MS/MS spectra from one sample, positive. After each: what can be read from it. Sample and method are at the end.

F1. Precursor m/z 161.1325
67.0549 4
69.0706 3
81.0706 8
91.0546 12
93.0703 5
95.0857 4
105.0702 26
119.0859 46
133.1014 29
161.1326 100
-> Composition C12H17+; not identified further. Retention 10.7 min.
Assigned peaks: 67.0549 C5H7+ (C7H10 lost) | 69.0706 C5H9+ (C7H8 lost) | 81.0706 C6H9+ (C6H8 lost) | 91.0546 C7H7+ (C5H10 lost) | 93.0703 C7H9+ (C5H8 lost) | 95.0857 C7H11+ (C5H6 lost) | 105.0702 C8H9+ (C4H8 lost) | 119.0859 C9H11+ (C3H6 lost) | 133.1014 C10H13+ (C2H4 lost) | 161.1326 precursor

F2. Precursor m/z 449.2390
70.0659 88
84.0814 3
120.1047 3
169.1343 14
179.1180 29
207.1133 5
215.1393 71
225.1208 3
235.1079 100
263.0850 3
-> C22H33N4O6+; most likely C22H32N4O6 as [M+H]+. No structure assigned. Retention 10.9 min.
Assigned peaks: 70.0659 C4H8N+ | 169.1343 C9H17N2O+ | 179.1180 C10H15N2O+ | 207.1133 C11H15N2O2+ | 215.1393 C10H19N2O3+ | 235.1079 C12H15N2O3+

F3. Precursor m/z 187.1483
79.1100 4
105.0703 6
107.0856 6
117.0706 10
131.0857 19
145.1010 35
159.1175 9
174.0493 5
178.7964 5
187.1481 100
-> Composition C14H19+; not identified further. Retention 10.8 min.
Assigned peaks: 105.0703 C8H9+ (C6H10 lost) | 107.0856 C8H11+ (C6H8 lost) | 117.0706 C9H9+ (C5H10 lost) | 131.0857 C10H11+ (C4H8 lost) | 145.1010 C11H13+ (C3H6 lost) | 159.1175 C12H15+ (C2H4 lost) | 187.1481 precursor

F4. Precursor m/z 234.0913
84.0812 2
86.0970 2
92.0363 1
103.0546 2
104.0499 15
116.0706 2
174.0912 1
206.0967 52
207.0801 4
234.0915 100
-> Composition C16H12NO+; not identified further. Retention 10.8 min.
Assigned peaks: 103.0546 C8H7+ | 104.0499 C7H6N+ | 206.0967 C15H12N+ (CO lost) | 234.0915 precursor

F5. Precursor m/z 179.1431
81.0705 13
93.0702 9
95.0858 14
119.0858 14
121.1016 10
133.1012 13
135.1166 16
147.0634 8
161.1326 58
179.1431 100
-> Composition C12H19O+; not identified further. Retention 10.7 min.
Assigned peaks: 81.0705 C6H9+ (C6H10O lost) | 93.0702 C7H9+ (C5H10O lost) | 95.0858 C7H11+ (C5H8O lost) | 119.0858 C9H11+ (C3H8O lost) | 121.1016 C9H13+ (C3H6O lost) | 133.1012 C10H13+ (C2H6O lost) | 135.1166 C10H15+ (C2H4O lost) | 161.1326 C12H17+ (H2O lost) | 179.1431 precursor
Chance of each structure for C12H18O [M+H]+: 0.11 2-(cyclohexen-1-yl)cyclohexan-1-one, O=C1CCCCC1C1=CCCCC1 | 0.89 none of these

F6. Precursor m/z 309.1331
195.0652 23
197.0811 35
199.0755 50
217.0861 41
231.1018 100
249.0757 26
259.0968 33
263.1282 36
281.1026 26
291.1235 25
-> C16H21O6+; most likely C16H20O6 as [M+H]+. No structure assigned. Retention 11.0 min.
Assigned peaks: 195.0652 C10H11O4+ | 197.0811 C10H13O4+ | 199.0755 C13H11O2+ | 217.0861 C13H13O3+ (C3H8O3 lost) | 231.1018 C14H15O3+ (C2H6O3 lost) | 259.0968 C15H15O4+ (CH6O2 lost) | 263.1282 C15H19O4+ (CH2O2 lost) | 281.1026 C14H17O6+ (C2H4 lost) | 291.1235 C16H19O5+ (H2O lost)
Chance of each structure for C16H20O6 [M+H]+: 0.30 COC1=C(OC)C(=O)C(CCC2(C)CCC(=O)O2)=C(C)C1=O | 0.17 COC1=C(OC)C(=O)C(CC=C(C)CCC(=O)O)=C(C)C1=O | 0.09 COCC12C(=O)C(OC)=CC(=O)C1CC=C(C)C2CC(=O)O | 0.04 C=CCC1=C(C(C)(C)CC(=O)O)C(=O)C(OC)=C(OC)C1=O | 0.40 none of these

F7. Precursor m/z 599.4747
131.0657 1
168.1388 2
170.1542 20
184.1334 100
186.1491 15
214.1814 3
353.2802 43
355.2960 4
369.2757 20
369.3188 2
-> Not annotated. Retention 10.8 min.

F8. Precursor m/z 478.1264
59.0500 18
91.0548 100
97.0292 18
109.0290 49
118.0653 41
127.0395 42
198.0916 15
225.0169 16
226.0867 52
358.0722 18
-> C22H25NO9P+; most likely C22H24NO9P as [M+H]+. No structure assigned. Retention 11.1 min.
Assigned peaks: 59.0500 C3H7O+ | 91.0548 C7H7+ | 97.0292 C5H5O2+ | 109.0290 C6H5O2+ | 118.0653 C8H8N+ | 127.0395 C6H7O3+ | 198.0916 C13H12NO+ | 225.0169 C6H10O7P+ | 226.0867 C14H12NO2+ | 358.0722 C21H12NO5+
Chance of each structure for C22H24NO9P [M+H]+: 0.15 O=C(Cc1ccccc1)OCC1OC(n2ccc3ccccc32)C(O)C(OP(=O)(O)O)C1O (in silico) | 0.09 O=C(Cc1ccccc1)OC1C(OP(=O)(O)O)C(O)C(CO)OC1n1ccc2ccccc21 | 0.76 none of these

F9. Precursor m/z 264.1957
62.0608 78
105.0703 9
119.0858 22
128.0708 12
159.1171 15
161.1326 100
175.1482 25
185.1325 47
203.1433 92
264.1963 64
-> Level 3: NAE 14:4 | C16H25NO2 | [M+H]+. Retention 10.6 min.
Assigned peaks: 62.0608 C2H8NO+ | 105.0703 C8H9+ | 119.0858 C9H11+ | 128.0708 C6H10NO2+ | 159.1171 C12H15+ | 161.1326 C12H17+ | 175.1482 C13H19+ (C3H7NO2 lost) | 185.1325 C14H17+ (C2H9NO2 lost) | 203.1433 C14H19O+ (C2H7NO lost) | 264.1963 precursor

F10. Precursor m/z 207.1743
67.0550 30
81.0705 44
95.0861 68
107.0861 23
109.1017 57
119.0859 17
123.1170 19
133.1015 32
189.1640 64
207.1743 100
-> Composition C14H23O+; not identified further. Retention 10.6 min.
Assigned peaks: 67.0550 C5H7+ | 81.0705 C6H9+ | 95.0861 C7H11+ | 107.0861 C8H11+ | 109.1017 C8H13+ (C6H10O lost) | 119.0859 C9H11+ (C5H12O lost) | 123.1170 C9H15+ (C5H8O lost) | 133.1015 C10H13+ (C4H10O lost) | 189.1640 C14H21+ (H2O lost) | 207.1743 precursor

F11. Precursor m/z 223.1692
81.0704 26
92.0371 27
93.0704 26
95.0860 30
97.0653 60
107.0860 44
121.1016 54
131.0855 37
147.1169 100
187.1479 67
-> Composition C14H23O2+; not identified further. Retention 10.9 min.
Assigned peaks: 81.0704 C6H9+ | 93.0704 C7H9+ | 95.0860 C7H11+ | 97.0653 C6H9O+ | 107.0860 C8H11+ | 121.1016 C9H13+ | 147.1169 C11H15+ (C3H8O2 lost)

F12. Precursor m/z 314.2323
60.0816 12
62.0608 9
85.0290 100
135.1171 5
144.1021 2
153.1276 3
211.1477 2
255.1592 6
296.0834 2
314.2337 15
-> CAR 10:1, C17H31NO4, [M+H]+; acylcarnitine by its class-specific fragments. Retention 11.1 min.
Assigned peaks: 60.0816 C3H10N+ | 62.0608 C2H8NO+ | 85.0290 C4H5O2+ | 135.1171 C10H15+ | 255.1592 C14H23O4+ (C3H9N lost) | 314.2337 precursor

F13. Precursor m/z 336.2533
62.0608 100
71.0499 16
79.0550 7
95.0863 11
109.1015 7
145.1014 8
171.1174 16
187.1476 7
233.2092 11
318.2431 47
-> Composition C20H34NO3+; not identified further. Retention 10.7 min.
Assigned peaks: 62.0608 C2H8NO+ | 71.0499 C4H7O+ | 79.0550 C6H7+ | 95.0863 C7H11+ | 109.1015 C8H13+ | 145.1014 C11H13+ | 171.1174 C13H15+

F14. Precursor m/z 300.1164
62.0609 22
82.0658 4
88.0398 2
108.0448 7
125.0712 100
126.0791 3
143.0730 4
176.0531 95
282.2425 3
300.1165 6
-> Best ion formula, uncertain: C16H18N3OS+. Retention 10.7 min.
Assigned peaks: 62.0609 C2H8NO+ | 82.0658 C5H8N+ | 108.0448 C6H6NO+ | 125.0712 C6H9N2O+ | 176.0531 C10H10NS+ | 300.1165 precursor

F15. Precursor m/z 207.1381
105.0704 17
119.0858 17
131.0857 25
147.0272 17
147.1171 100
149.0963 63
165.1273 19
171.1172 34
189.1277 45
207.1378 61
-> Composition C13H19O2+; not identified further. Retention 11.1 min.
Assigned peaks: 105.0704 C8H9+ | 119.0858 C9H11+ (C4H8O2 lost) | 131.0857 C10H11+ (C3H8O2 lost) | 147.1171 C11H15+ (C2H4O2 lost) | 149.0963 C10H13O+ (C3H6O lost) | 165.1273 C11H17O+ (C2H2O lost) | 171.1172 C13H15+ (2 H2O lost) | 189.1277 C13H17O+ (H2O lost) | 207.1378 precursor

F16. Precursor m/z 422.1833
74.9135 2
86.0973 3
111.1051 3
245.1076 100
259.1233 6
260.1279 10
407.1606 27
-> Unassigned. Retention 11.1 min.

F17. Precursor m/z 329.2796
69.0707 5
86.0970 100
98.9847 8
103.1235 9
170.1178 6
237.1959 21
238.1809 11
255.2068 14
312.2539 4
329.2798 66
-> Composition C18H37N2O3+; not identified further. Retention 10.6 min.
Assigned peaks: 69.0707 C5H9+ | 86.0970 C5H12N+ | 103.1235 C5H15N2+ | 170.1178 C9H16NO2+ | 329.2798 precursor

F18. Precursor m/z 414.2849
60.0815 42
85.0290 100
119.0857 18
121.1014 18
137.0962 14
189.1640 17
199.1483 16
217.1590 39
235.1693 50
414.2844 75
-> Level 3: CAR 15:2;O2 | C22H39NO6 | [M+H]+. Retention 11.2 min.
Assigned peaks: 60.0815 C3H10N+ | 85.0290 C4H5O2+ | 119.0857 C9H11+ | 121.1014 C9H13+ | 137.0962 C9H13O+ | 189.1640 C14H21+ | 199.1483 C15H19+ | 217.1590 C15H21O+ | 235.1693 C15H23O2+ | 414.2844 precursor

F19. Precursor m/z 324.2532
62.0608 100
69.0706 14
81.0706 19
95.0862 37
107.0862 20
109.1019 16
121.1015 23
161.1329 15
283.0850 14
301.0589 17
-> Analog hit: NAE 18:3 | [M+H]+ | delta +1.9793 | +O -CH2. Ion C19H34NO3+, neutral C19H33NO3. Treat the relationship as a lead only. Retention 10.8 min.
Assigned peaks: 62.0608 C2H8NO+ | 69.0706 C5H9+ | 81.0706 C6H9+ | 95.0862 C7H11+ | 107.0862 C8H11+ | 109.1019 C8H13+ | 121.1015 C9H13+ | 161.1329 C12H17+

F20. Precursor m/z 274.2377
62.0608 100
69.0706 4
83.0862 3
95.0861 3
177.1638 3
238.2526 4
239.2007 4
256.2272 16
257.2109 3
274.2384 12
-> C15H32NO3+; most likely C15H31NO3 as [M+H]+. No structure assigned. Class: Organonitrogen compounds. Retention 10.6 min.
Assigned peaks: 62.0608 C2H8NO+ | 69.0706 C5H9+ | 239.2007 C15H27O2+ (H2O + NH3 lost) | 256.2272 C15H30NO2+ (H2O lost) | 274.2384 precursor
Chance of each structure for C15H31NO3 [M+H]+: 0.09 CCCCCCCCCCC(O)CC(=O)NCCO (in silico) | 0.09 O=C(CCCCCCCCCCCCO)NCCO (in silico) | 0.82 none of these

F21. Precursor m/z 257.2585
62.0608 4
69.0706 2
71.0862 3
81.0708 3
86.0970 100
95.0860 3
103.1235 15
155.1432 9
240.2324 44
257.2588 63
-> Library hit: CCCCCCCCCC(=O)NCCCCCN; C15H32N2O; [M+H]+. Retention 11.1 min.
Assigned peaks: 69.0706 C5H9+ | 71.0862 C5H11+ (*CCCCC) | 81.0708 C6H9+ | 86.0970 C5H12N+ (*CCCCCN) | 95.0860 C7H11+ | 103.1235 C5H15N2+ (*NCCCCCN) | 155.1432 C10H19O+ (*C(=O)CCCCCCCCC) | 240.2324 C15H30NO+ (NH3 lost) | 257.2588 precursor

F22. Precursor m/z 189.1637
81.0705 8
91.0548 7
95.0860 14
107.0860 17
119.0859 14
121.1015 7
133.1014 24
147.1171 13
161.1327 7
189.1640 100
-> Composition C14H21+; not identified further. Retention 10.6 min.
Assigned peaks: 81.0705 C6H9+ | 91.0548 C7H7+ (C7H14 lost) | 95.0860 C7H11+ (C7H10 lost) | 107.0860 C8H11+ (C6H10 lost) | 119.0859 C9H11+ (C5H10 lost) | 121.1015 C9H13+ (C5H8 lost) | 133.1014 C10H13+ (C4H8 lost) | 147.1171 C11H15+ (C3H6 lost) | 161.1327 C12H17+ (C2H4 lost) | 189.1640 precursor

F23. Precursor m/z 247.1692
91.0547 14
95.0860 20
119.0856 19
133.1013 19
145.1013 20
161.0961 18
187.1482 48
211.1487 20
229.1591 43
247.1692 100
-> Composition C16H23O2+; not identified further. Retention 11.0 min.
Assigned peaks: 91.0547 C7H7+ | 95.0860 C7H11+ | 119.0856 C9H11+ | 133.1013 C10H13+ | 145.1013 C11H13+ | 161.0961 C11H13O+ (C5H10O lost) | 187.1482 C14H19+ (C2H4O2 lost) | 211.1487 C16H19+ (2 H2O lost) | 229.1591 C16H21O+ (H2O lost) | 247.1692 precursor

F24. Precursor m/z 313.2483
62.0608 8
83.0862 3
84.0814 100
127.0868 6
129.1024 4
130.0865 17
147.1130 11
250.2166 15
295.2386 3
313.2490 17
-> Composition C17H33N2O3+; not identified further. Class: Carboxylic acids and derivatives. Retention 10.8 min.
Assigned peaks: 62.0608 C2H8NO+ | 84.0814 C5H10N+ | 127.0868 C6H11N2O+ | 130.0865 C6H12NO2+ | 147.1130 C6H15N2O2+ | 250.2166 C16H28NO+ (CH5NO2 lost) | 313.2490 precursor

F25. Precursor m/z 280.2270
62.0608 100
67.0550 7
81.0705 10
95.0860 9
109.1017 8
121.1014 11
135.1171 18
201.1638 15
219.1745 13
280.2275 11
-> [M+H]+ of NAE 15:3, C17H29NO2 (rule-based lipid annotation). Retention 11.0 min.
Assigned peaks: 62.0608 C2H8NO+ | 67.0550 C5H7+ | 81.0705 C6H9+ | 95.0860 C7H11+ | 109.1017 C8H13+ | 121.1014 C9H13+ | 135.1171 C10H15+ | 201.1638 C15H21+ (C2H9NO2 lost) | 219.1745 C15H23O+ (C2H7NO lost) | 280.2275 precursor

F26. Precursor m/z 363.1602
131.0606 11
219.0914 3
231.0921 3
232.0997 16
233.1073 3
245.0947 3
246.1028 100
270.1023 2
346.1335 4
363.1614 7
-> C24H19N4+; most likely C24H18N4 as [M+H]+. No structure assigned. Class: Indoles and derivatives. Retention 10.6 min.
Assigned peaks: 131.0606 C8H7N2+ | 232.0997 C16H12N2+• | 246.1028 C16H12N3+ | 363.1614 precursor

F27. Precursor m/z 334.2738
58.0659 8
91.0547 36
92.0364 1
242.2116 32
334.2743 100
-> C21H36NO2+; most likely C21H36NO2 as [M]+. No structure assigned. Class: Benzene and substituted derivatives. Retention 11.0 min.
Assigned peaks: 58.0659 C3H8N+ | 91.0547 C7H7+ | 242.2116 C14H28NO2+ (C7H8 lost) | 334.2743 precursor
Chance of each structure for C21H36NO2 [M]+: 0.20 C[N+](C)(CCCCCCCCCCCC(=O)O)Cc1ccccc1 (in silico) | 0.80 none of these

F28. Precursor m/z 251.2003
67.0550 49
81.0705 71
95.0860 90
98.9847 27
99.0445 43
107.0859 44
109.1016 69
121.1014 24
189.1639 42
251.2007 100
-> Composition C16H27O2+; not identified further. Class: Fatty Acyls. Retention 10.6 min.
Assigned peaks: 67.0550 C5H7+ | 81.0705 C6H9+ | 95.0860 C7H11+ | 99.0445 C5H7O2+ | 107.0859 C8H11+ | 109.1016 C8H13+ | 121.1014 C9H13+ | 189.1639 C14H21+ (C2H6O2 lost) | 251.2007 precursor

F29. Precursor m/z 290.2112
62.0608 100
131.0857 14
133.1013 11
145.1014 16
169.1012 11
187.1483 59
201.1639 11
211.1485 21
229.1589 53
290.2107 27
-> Composition C18H28NO2+; not identified further. Retention 10.8 min.
Assigned peaks: 62.0608 C2H8NO+ | 131.0857 C10H11+ | 133.1013 C10H13+ | 145.1014 C11H13+ | 187.1483 C14H19+ | 201.1639 C15H21+ (C3H7NO2 lost) | 211.1485 C16H19+ (C2H9NO2 lost) | 229.1589 C16H21O+ (C2H7NO lost) | 290.2107 precursor

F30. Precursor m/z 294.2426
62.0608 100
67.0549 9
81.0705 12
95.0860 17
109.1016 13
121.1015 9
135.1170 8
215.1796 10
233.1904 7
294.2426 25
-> [M+H]+ of NAE 16:3, C18H31NO2 (rule-based lipid annotation). Retention 10.7 min.
Assigned peaks: 62.0608 C2H8NO+ | 67.0549 C5H7+ | 81.0705 C6H9+ | 95.0860 C7H11+ | 109.1016 C8H13+ | 121.1015 C9H13+ | 135.1170 C10H15+ | 215.1796 C16H23+ (C2H9NO2 lost) | 233.1904 C16H25O+ (C2H7NO lost) | 294.2426 precursor

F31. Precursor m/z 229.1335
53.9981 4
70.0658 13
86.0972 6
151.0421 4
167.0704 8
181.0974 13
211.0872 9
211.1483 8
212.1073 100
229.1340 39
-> Composition C14H17N2O+; not identified further. Retention 11.0 min.
Assigned peaks: 53.9981 C2NO+ | 70.0658 C4H8N+ | 86.0972 C5H12N+ | 212.1073 C14H14NO+ (NH3 lost) | 229.1340 precursor

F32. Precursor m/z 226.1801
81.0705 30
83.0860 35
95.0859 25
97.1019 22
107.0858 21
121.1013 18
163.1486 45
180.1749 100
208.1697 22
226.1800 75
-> Composition C13H24NO2+; not identified further. Retention 10.7 min.
Assigned peaks: 81.0705 C6H9+ | 83.0860 C6H11+ | 95.0859 C7H11+ | 97.1019 C7H13+ | 107.0858 C8H11+ | 121.1013 C9H13+ | 163.1486 C12H19+ (CH5NO2 lost) | 180.1749 C12H22N+ (CH2O2 lost) | 208.1697 C13H22NO+ (H2O lost) | 226.1800 precursor
Chance of each structure: 0.09 13-amino-13-oxotridecanoic acid, NC(=O)CCCCCCCCCCCC(=O)O as [M+H-H2O]+ (in silico) | 0.03 azacyclotetradecane-2,14-dione, O=C1CCCCCCCCCCCC(=O)N1 as [M+H]+ | 0.03 12-(methylamino)-12-oxododecanoic acid, CNC(=O)CCCCCCCCCCC(=O)O as [M+H-H2O]+ | 0.85 none of these

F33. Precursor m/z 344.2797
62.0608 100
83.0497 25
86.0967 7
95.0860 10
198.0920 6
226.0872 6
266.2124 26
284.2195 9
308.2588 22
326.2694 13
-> Composition C19H38NO4+; not identified further. Retention 10.6 min.
Assigned peaks: 62.0608 C2H8NO+ | 83.0497 C5H7O+ | 86.0967 C5H12N+ | 95.0860 C7H11+ | 266.2124 C16H28NO2+ (C3H10O2 lost) | 308.2588 C19H34NO2+ (2 H2O lost) | 326.2694 C19H36NO3+ (H2O lost)

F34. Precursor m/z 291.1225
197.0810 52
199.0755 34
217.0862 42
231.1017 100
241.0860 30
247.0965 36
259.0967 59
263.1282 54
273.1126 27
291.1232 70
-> Composition C16H19O5+; not identified further. Retention 11.0 min.
Assigned peaks: 197.0810 C10H13O4+ (C6H6O lost) | 199.0755 C13H11O2+ (C3H8O3 lost) | 217.0862 C13H13O3+ (C3H6O2 lost) | 231.1017 C14H15O3+ (C2H4O2 lost) | 241.0860 C15H13O3+ (CH6O2 lost) | 259.0967 C15H15O4+ (CH4O lost) | 263.1282 C15H19O4+ (CO lost) | 273.1126 C16H17O4+ (H2O lost) | 291.1232 precursor

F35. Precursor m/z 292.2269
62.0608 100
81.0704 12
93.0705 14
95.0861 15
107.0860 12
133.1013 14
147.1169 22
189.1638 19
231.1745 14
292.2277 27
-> [M+H]+ of NAE 16:4, C18H29NO2 (rule-based lipid annotation). Retention 11.2 min.
Assigned peaks: 62.0608 C2H8NO+ | 81.0704 C6H9+ | 93.0705 C7H9+ | 95.0861 C7H11+ | 107.0860 C8H11+ | 133.1013 C10H13+ | 147.1169 C11H15+ | 189.1638 C14H21+ | 231.1745 C16H23O+ (C2H7NO lost) | 292.2277 precursor

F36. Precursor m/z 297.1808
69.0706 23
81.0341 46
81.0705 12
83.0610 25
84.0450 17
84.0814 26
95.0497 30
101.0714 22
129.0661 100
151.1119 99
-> C15H25N2O4+; most likely C15H24N2O4 as [M+H]+. No structure assigned. Class: Carboxylic acids and derivatives. Retention 10.9 min.
Assigned peaks: 69.0706 C5H9+ | 81.0341 C5H5O+ | 81.0705 C6H9+ | 83.0610 C4H7N2+ | 84.0450 C4H6NO+ | 84.0814 C5H10N+ | 95.0497 C6H7O+ | 101.0714 C4H9N2O+ | 129.0661 C5H9N2O2+ | 151.1119 C10H15O+

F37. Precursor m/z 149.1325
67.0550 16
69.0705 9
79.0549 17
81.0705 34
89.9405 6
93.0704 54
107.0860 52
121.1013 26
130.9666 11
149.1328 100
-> Composition C11H17+; not identified further. Retention 10.9 min.
Assigned peaks: 67.0550 C5H7+ (C6H10 lost) | 69.0705 C5H9+ (C6H8 lost) | 79.0549 C6H7+ (C5H10 lost) | 81.0705 C6H9+ (C5H8 lost) | 93.0704 C7H9+ (C4H8 lost) | 107.0860 C8H11+ (C3H6 lost) | 121.1013 C9H13+ (C2H4 lost) | 149.1328 precursor

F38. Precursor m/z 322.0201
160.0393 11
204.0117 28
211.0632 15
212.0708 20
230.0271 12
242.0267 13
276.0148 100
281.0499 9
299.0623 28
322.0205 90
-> No confident match or formula. Retention 10.8 min.

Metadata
Source: Caenorhabditis elegans
Acquired on: Q Exactive HF
Preparation in this study: Methanol extraction of lyophilized worm pellets or spent medium; Vanquish UHPLC, Hypersil GOLD C18, water-acetonitrile with 0.1% formic acid; Q Exactive HF, positive mode, MS2 acquisition.
Method: MS2 acquisition: top5
Material: spent medium (exo-metabolome)
Genotype: glo-1 null mutant
Data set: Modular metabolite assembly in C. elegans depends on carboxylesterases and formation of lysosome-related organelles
